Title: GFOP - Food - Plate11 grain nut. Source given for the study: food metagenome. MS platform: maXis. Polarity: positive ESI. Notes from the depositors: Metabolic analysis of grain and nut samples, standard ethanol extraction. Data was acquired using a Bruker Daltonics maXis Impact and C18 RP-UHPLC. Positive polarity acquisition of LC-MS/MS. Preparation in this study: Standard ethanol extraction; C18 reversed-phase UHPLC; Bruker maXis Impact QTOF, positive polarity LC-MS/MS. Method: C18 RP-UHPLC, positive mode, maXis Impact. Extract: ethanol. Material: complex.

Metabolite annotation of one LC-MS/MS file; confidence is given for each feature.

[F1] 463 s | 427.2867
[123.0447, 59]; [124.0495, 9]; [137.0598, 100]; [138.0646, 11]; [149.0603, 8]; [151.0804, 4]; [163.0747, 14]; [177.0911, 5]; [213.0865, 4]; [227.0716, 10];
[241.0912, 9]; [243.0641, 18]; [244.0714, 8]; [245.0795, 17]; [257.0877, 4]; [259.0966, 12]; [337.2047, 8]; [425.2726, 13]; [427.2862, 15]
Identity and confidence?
C27H39O4+; most likely C27H38O4 as [M+H]+. No structure assigned. (p = 0.93).
Possible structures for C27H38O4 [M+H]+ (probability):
Cc1c(O)cc(CCCCCCCC=CCCCCCc2cc(O)cc(O)c2)cc1O (11%)
COc1cc(O)cc(CCCCCCCCCC=CCCCc2cc(O)cc(O)c2)c1 (in silico) (3%)
none of these (86%)
Peak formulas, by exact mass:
m/z 427.2862 precursor
m/z 259.0966 C15H15O4+ (C12H24 lost)
m/z 245.0795 C14H13O4+ (C13H26 lost)
m/z 243.0641 C14H11O4+ (C13H28 lost)
m/z 227.0716 C14H11O3+
m/z 177.0911 C11H13O2+
m/z 163.0747 C10H11O2+
m/z 149.0603 C9H9O2+
m/z 137.0598 C8H9O2+
m/z 123.0447 C7H7O2+

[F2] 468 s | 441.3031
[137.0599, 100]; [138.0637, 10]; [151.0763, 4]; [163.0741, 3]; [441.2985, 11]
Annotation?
C28H41O4+; most likely C28H40O4 as [M+H]+. No structure assigned. Likely class: Phenols. (p = 0.97).
Possible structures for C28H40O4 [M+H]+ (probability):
COc1cc(O)cc(CCCCCC=CCCCCCCCc2cc(O)c(C)c(O)c2)c1 (20%)
Cc1c(O)cc(CCCCCC=CCCCCCCCc2cc(O)c(C)c(O)c2)cc1O (9%)
5-[16-(3,5-dihydroxyphenyl)hexadec-12-enyl]benzene-1,3-diol, Oc1cc(O)cc(CCCC=CCCCCCCCCCCCc2cc(O)cc(O)c2)c1 (5%)
COc1cc(O)cc(CCCCCC=CCCCCCCCc2cc(O)cc(OC)c2)c1 (in silico) (3%)
none of these (63%)
Peak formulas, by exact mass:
m/z 441.2985 precursor
m/z 151.0763 C9H11O2+
m/z 137.0599 C8H9O2+

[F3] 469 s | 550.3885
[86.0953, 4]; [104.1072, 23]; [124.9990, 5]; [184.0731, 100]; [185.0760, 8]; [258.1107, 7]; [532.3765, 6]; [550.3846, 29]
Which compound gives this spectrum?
lysophosphatidylcholine; LPC 20:1; C28H56NO7P; [M+H]+.
Peak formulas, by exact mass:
m/z 550.3846 precursor
m/z 532.3765 C28H55NO6P+ (H2O lost)
m/z 184.0731 C5H15NO4P+
m/z 124.9990 C2H6O4P+
m/z 104.1072 C5H14NO+

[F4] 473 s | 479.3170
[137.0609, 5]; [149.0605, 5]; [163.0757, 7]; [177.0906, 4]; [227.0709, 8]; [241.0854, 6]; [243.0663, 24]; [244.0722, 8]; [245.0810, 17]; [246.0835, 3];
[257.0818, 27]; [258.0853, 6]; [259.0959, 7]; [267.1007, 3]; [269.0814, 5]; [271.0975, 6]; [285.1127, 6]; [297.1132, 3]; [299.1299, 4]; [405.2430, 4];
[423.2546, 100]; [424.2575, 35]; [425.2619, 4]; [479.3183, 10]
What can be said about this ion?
Ion formula C31H43O4+; adduct and structure open. (p = 0.99).
Peak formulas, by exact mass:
m/z 479.3183 precursor
m/z 423.2546 C27H35O4+ (C4H8 lost)
m/z 285.1127 C17H17O4+ (C14H26 lost)
m/z 271.0975 C16H15O4+
m/z 269.0814 C16H13O4+
m/z 259.0959 C15H15O4+
m/z 257.0818 C15H13O4+
m/z 245.0810 C14H13O4+
m/z 243.0663 C14H11O4+
m/z 241.0854 C15H13O3+
m/z 227.0709 C14H11O3+
m/z 163.0757 C10H11O2+
m/z 149.0605 C9H9O2+
m/z 137.0609 C8H9O2+

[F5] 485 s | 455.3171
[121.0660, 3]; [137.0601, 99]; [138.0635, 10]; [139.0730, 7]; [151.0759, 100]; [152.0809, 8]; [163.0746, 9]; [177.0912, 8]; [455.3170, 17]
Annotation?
Ion formula C29H43O4+; adduct and structure open. Likely class: Phenols. (p = 0.99).
Peak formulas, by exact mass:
m/z 455.3170 precursor
m/z 177.0912 C11H13O2+
m/z 163.0746 C10H11O2+
m/z 151.0759 C9H11O2+
m/z 137.0601 C8H9O2+

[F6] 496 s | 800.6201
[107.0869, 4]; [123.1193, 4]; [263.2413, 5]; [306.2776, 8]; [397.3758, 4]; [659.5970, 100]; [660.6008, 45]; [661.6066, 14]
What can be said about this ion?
phosphatidylethanolamine; PE 40:2; C45H86NO8P; [M+H]+.
Peak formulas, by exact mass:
m/z 659.5970 C43H79O4+ (C2H8NO4P lost)
m/z 306.2776 C20H36NO+

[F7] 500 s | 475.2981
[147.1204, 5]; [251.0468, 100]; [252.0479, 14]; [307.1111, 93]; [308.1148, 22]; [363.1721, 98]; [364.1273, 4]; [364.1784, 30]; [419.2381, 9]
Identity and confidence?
C28H44O4P+; most likely C28H43O4P as [M+H]+. No structure assigned. Likely class: Organic phosphoric acids and derivatives. (p = 0.90).
Possible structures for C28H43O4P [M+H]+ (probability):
bis(2,4-ditert-butylphenyl) hydrogen phosphate, CC(C)(C)c1ccc(OP(=O)(O)Oc2ccc(C(C)(C)C)cc2C(C)(C)C)c(C(C)(C)C)c1 (30%)
bis(2,6-ditert-butylphenyl) hydrogen phosphate, CC(C)(C)c1cccc(C(C)(C)C)c1OP(=O)(O)Oc1c(C(C)(C)C)cccc1C(C)(C)C (7%)
CC(C)(C)CC(C)(C)c1ccc(OP(=O)(O)Oc2ccc(C(C)(C)CC(C)(C)C)cc2)cc1 (4%)
bis(3,5-ditert-butylphenyl) hydrogen phosphate, CC(C)(C)c1cc(OP(=O)(O)Oc2cc(C(C)(C)C)cc(C(C)(C)C)c2)cc(C(C)(C)C)c1 (3%)
none of these (56%)
Peak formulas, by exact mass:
m/z 363.1721 C20H28O4P+ (C8H16 lost)
m/z 307.1111 C16H20O4P+ (C12H24 lost)
m/z 251.0468 C12H12O4P+

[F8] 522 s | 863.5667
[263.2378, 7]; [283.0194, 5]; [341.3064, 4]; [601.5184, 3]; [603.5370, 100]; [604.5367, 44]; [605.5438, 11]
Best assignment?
C45H84O13P+; most likely C45H83O13P as [M+H]+. No structure assigned. Likely class: Glycerophospholipids. (p = 0.98).
Peak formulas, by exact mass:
m/z 603.5370 C39H71O4+
m/z 283.0194 C8H12O9P+
m/z 263.2378 C18H31O+
